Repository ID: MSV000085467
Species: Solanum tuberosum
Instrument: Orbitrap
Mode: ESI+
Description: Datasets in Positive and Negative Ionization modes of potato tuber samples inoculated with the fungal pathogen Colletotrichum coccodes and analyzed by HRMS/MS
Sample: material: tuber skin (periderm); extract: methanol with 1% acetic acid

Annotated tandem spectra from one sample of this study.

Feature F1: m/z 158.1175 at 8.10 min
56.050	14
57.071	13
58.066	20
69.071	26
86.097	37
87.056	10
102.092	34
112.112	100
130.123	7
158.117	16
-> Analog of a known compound (CCC(=O)NC(C(=O)O)C(C)C); mass difference -15.9949, -O. Ion C8H16NO2+, neutral C8H15NO2. Treat the relationship as a lead only.
Fragment ions: 158.117 = C8H16NO2+ precursor; 130.123 = C7H16NO+ loss of CO; 112.112 = C7H14N+ loss of CH2O2; 102.092 = C5H12NO+ loss of C3H4O; 86.097 = C5H12N+ loss of C3H4O2; 69.071 = C5H9+ loss of C3H7NO2; 58.066 = C3H8N+; 57.071 = C4H9+; 56.050 = C3H6N+

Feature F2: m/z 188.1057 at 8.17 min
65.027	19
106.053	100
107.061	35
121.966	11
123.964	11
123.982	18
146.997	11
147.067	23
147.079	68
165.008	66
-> No confident match or formula.

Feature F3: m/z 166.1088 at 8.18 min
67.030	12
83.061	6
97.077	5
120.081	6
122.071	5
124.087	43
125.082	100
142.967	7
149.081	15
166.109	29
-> Composition C7H12N5+; not identified further.
Fragment ions: 166.109 = C7H12N5+ precursor; 125.082 = C5H9N4+ loss of C2H3N; 124.087 = C6H10N3+ loss of CH2N2; 122.071 = C6H8N3+ loss of CH4N2; 97.077 = C5H9N2+ loss of C2H3N3; 83.061 = C4H7N2+ loss of C3H5N3; 67.030 = C3H3N2+ loss of C4H9N3

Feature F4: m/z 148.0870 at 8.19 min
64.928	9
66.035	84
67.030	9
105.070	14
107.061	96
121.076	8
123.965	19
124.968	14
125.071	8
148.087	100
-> Composition C8H10N3+; not identified further.
Fragment ions: 148.087 = C8H10N3+ precursor; 121.076 = C7H9N2+ loss of HCN; 107.061 = C6H7N2+ loss of C2H3N; 67.030 = C3H3N2+ loss of C5H7N; 66.035 = C4H4N+ loss of C4H6N2

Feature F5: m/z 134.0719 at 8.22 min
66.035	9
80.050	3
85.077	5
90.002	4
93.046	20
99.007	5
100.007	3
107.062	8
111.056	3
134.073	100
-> Composition C7H8N3+; not identified further.
Fragment ions: 134.073 = C7H8N3+ precursor; 107.062 = C6H7N2+ loss of HCN; 93.046 = C5H5N2+ loss of C2H3N; 80.050 = C5H6N+ loss of C2H2N2; 66.035 = C4H4N+ loss of C3H4N2

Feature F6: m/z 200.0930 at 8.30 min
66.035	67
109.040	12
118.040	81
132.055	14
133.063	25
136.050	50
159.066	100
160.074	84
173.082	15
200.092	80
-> Composition C10H10N5+; not identified further.
Fragment ions: 200.092 = C10H10N5+ precursor; 173.082 = C9H9N4+ loss of HCN; 160.074 = C8H8N4+•; 159.066 = C8H7N4+ loss of C2H3N; 133.063 = C7H7N3+•; 132.055 = C7H6N3+ loss of C3H4N2; 118.040 = C6H4N3+ loss of C4H6N2; 66.035 = C4H4N+

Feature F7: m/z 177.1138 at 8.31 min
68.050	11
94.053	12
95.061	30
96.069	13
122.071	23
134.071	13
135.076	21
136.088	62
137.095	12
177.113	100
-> Composition C9H13N4+; not identified further.
Fragment ions: 177.113 = C9H13N4+ precursor; 137.095 = C7H11N3+•; 136.088 = C7H10N3+ loss of C2H3N; 134.071 = C7H8N3+ loss of C2H5N; 122.071 = C6H8N3+ loss of C3H5N; 95.061 = C5H7N2+ loss of C4H6N2; 94.053 = C5H6N2+•; 68.050 = C4H6N+

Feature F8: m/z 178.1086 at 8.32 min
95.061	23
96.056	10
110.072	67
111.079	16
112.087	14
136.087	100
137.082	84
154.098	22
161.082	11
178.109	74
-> Composition C8H12N5+; not identified further.
Fragment ions: 178.109 = C8H12N5+ precursor; 161.082 = C8H9N4+ loss of NH3; 137.082 = C6H9N4+ loss of C2H3N; 136.087 = C7H10N3+ loss of CH2N2; 112.087 = C5H10N3+ loss of C3H2N2; 110.072 = C5H8N3+ loss of C3H4N2; 96.056 = C4H6N3+ loss of C4H6N2; 95.061 = C5H7N2+ loss of C3H5N3

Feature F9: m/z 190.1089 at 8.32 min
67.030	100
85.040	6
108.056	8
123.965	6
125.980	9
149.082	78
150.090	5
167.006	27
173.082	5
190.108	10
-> Composition C9H12N5+; not identified further.
Fragment ions: 190.108 = C9H12N5+ precursor; 173.082 = C9H9N4+ loss of NH3; 149.082 = C7H9N4+ loss of C2H3N; 108.056 = C5H6N3+ loss of C4H6N2; 67.030 = C3H3N2+

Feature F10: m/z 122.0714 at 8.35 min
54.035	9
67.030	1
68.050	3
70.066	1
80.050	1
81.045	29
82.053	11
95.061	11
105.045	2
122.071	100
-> Composition C6H8N3+; not identified further.
Fragment ions: 122.071 = C6H8N3+ precursor; 105.045 = C6H5N2+ loss of NH3; 95.061 = C5H7N2+ loss of HCN; 81.045 = C4H5N2+ loss of C2H3N; 80.050 = C5H6N+ loss of CH2N2; 68.050 = C4H6N+ loss of C2H2N2; 54.035 = C3H4N+ loss of C3H4N2

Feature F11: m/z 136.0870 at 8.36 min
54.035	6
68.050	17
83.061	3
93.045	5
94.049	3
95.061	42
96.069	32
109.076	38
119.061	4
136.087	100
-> Composition C7H10N3+; not identified further.
Fragment ions: 136.087 = C7H10N3+ precursor; 119.061 = C7H7N2+ loss of NH3; 109.076 = C6H9N2+ loss of HCN; 95.061 = C5H7N2+ loss of C2H3N; 93.045 = C5H5N2+ loss of C2H5N; 83.061 = C4H7N2+ loss of C3H3N; 68.050 = C4H6N+ loss of C3H4N2; 54.035 = C3H4N+ loss of C4H6N2

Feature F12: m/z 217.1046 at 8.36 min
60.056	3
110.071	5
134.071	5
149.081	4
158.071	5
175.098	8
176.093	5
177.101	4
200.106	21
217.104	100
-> No confident match or formula.

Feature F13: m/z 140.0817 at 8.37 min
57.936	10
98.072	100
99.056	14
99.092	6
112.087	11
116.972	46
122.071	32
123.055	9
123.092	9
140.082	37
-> Ion C6H10N3O+, likely [M+H]+ of C6H9N3O; structure open. Class: Organonitrogen compounds.
Chance of each structure: N-(1-methylpyrazol-4-yl)acetamide, CC(=O)Nc1cnn(C)c1 as [M+H]+ (6%); N-(3-methyl-1H-imidazol-3-ium-5-yl)acetamide, CC(=O)Nc1c[n+](C)c[nH]1 as [M+H]+ (4%); other (90%)
Fragment ions: 140.082 = C6H10N3O+ precursor; 123.055 = C6H7N2O+ loss of NH3; 122.071 = C6H8N3+ loss of H2O; 112.087 = C5H10N3+ loss of CO; 99.056 = C4H7N2O+ loss of C2H3N; 98.072 = C4H8N3+ loss of C2H2O
